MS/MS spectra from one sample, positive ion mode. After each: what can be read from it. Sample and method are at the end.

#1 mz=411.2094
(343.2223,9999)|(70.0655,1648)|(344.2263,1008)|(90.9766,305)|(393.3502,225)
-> Unknown. tR 428 s.

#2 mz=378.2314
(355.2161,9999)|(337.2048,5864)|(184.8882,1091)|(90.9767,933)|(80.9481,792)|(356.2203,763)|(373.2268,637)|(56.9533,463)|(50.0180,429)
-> No annotation. tR 428 s.

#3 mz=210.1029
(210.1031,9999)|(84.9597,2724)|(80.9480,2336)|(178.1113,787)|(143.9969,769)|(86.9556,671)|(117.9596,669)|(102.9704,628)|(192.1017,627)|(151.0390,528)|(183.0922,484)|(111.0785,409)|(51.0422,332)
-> No annotation. tR 432 s.

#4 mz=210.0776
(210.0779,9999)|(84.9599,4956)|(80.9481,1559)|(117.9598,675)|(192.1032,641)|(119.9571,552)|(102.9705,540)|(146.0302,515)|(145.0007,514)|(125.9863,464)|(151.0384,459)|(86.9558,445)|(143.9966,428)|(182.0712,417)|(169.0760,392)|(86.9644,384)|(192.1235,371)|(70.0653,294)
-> Unassigned. tR 437 s.

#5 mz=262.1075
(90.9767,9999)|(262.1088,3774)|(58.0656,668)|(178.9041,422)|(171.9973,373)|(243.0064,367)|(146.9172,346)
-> Unassigned. tR 440 s.

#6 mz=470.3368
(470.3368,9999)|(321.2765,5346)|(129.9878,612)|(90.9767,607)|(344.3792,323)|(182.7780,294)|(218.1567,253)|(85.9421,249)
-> Unknown. tR 450 s.

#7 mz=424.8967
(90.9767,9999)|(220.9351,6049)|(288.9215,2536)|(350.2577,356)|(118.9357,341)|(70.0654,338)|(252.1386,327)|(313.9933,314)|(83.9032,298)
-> No annotation. tR 451 s.

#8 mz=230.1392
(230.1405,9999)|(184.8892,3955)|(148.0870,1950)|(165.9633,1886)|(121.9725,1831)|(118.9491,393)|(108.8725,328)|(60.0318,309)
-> No annotation. tR 462 s.

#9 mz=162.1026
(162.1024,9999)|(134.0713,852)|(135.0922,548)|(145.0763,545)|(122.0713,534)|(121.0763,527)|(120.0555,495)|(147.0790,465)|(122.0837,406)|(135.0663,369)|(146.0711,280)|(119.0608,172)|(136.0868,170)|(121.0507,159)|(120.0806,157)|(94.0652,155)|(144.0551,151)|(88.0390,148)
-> Composition C9H12N3+; not identified further. tR 469 s.
Fragment ions: 94.0652 = C6H8N+; 119.0608 = C7H7N2+; 120.0555 = C6H6N3+; 120.0806 = C8H10N+; 121.0763 = C7H9N2+; 122.0713 = C6H8N3+; 122.0837 = C7H10N2+•; 134.0713 = C7H8N3+; 135.0922 = C8H11N2+; 136.0868 = C7H10N3+; 145.0763 = C9H9N2+; 146.0711 = C8H8N3+; 147.0790 = C8H9N3+•; 162.1024 = precursor

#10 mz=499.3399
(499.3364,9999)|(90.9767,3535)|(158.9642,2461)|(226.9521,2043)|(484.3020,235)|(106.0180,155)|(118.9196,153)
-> Not annotated. tR 470 s.

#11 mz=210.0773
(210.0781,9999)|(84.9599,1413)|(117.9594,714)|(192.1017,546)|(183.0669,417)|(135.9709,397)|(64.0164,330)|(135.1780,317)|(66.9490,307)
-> No confident match or formula. tR 472 s.

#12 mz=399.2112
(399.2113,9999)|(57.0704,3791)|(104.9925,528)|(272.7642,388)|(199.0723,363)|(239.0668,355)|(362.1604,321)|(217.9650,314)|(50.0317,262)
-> No confident match or formula. tR 485 s.

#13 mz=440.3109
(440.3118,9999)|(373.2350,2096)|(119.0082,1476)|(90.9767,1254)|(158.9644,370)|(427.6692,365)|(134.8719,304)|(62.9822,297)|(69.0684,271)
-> No confident match or formula. tR 499 s.
